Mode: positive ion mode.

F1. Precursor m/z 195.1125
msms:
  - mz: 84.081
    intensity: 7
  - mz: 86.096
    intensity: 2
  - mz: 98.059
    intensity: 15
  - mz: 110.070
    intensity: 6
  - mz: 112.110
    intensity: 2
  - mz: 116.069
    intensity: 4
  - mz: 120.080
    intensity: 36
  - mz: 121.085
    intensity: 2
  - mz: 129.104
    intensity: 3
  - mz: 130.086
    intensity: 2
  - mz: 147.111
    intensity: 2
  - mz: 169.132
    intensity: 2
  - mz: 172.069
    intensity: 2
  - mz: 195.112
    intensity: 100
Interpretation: Composition C10H15N2O2+; not identified further. Elutes at 0.9 min.
Possible structures (probability): O=C1C2CCCN2C(=O)C2CCCN12 as [M+H]+, p=45%; C=CCC1NC(=O)C2CCCN2C1=O as [M+H]+, p=8%; Pro-Pro, O=C(O)C1CCCN1C(=O)C1CCCN1 as [M+H-H2O]+, p=5%; 3,6-bis(prop-2-enyl)piperazine-2,5-dione, C=CCC1NC(=O)C(CC=C)NC1=O as [M+H]+, p=4%; other, p=38%
Peaks: 84.081: C5H10N+; 86.096: C5H12N+; 98.059: C5H8NO+ loss of C5H7NO; 116.069: C5H10NO2+ loss of C5H5N; 120.080: C8H10N+ loss of C2H5NO2; 130.086: C6H12NO2+ loss of C4H3N; 195.112: precursor

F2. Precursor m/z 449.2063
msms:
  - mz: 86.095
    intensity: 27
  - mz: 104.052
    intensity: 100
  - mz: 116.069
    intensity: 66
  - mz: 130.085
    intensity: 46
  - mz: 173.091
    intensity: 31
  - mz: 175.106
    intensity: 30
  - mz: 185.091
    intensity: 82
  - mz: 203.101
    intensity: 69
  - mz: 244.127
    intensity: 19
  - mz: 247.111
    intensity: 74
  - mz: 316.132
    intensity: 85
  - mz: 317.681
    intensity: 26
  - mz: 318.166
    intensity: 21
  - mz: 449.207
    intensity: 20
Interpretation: Likely formula C18H32N4O7S ([M+H]+, ion C18H33N4O7S+). Elutes at 1.2 min.
Possible structures for C18H32N4O7S [M+H]+ (probability): CSCCC(NC(=O)C(NC(=O)C(N)C(C)O)C(C)O)C(=O)N1CCCC1C(=O)O, p=47%; other, p=53%
Peaks: 86.095: C5H12N+; 104.052: C4H10NS+; 116.069: C5H10NO2+; 130.085: C6H12NO2+; 173.091: C7H13N2O3+; 175.106: C7H15N2O3+; 185.091: C8H13N2O3+; 203.101: C8H15N2O4+; 244.127: C10H18N3O4+; 247.111: C10H19N2O3S+; 316.132: C13H22N3O4S+; 318.166: C13H24N3O6+; 449.207: precursor

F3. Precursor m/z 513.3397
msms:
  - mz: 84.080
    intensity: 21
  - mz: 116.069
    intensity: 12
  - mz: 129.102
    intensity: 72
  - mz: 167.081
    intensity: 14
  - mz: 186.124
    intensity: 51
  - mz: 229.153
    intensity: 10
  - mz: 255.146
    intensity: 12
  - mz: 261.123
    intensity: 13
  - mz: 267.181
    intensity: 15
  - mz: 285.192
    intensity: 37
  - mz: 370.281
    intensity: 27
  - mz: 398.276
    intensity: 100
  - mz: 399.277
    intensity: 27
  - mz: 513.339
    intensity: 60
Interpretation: Likely formula C24H44N6O6 ([M+H]+, ion C24H45N6O6+). Likely class: Polypeptides. Elutes at 1.4 min.
Peaks: 84.080: C5H10N+; 129.102: C6H13N2O+; 167.081: C8H11N2O2+; 186.124: C8H16N3O2+; 229.153: C11H21N2O3+; 255.146: C11H19N4O3+; 261.123: C14H17N2O3+; 285.192: C13H25N4O3+; 398.276: C19H36N5O4+; 513.339: precursor

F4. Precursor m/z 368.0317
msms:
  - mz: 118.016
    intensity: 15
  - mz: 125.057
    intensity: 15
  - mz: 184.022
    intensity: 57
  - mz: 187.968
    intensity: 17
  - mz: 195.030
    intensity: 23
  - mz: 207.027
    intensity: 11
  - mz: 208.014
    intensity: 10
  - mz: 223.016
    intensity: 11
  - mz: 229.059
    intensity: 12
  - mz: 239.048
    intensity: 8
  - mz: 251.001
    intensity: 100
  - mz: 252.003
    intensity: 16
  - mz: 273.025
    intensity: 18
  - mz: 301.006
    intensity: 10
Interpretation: Formula only (level 4): ion C15H9F3N3O3S+; adduct uncertain. Elutes at 3.7 min.

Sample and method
Organism or sample type: Escherichia coli
Mass spectrometer: maXis 4G
Study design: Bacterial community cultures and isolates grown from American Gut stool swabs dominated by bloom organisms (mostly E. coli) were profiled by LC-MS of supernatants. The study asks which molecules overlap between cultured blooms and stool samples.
Medium: tryptic soy broth
Material: culture supernatant
Extract: solid-phase extraction, methanol eluate
Study: AMG Bloom Attack
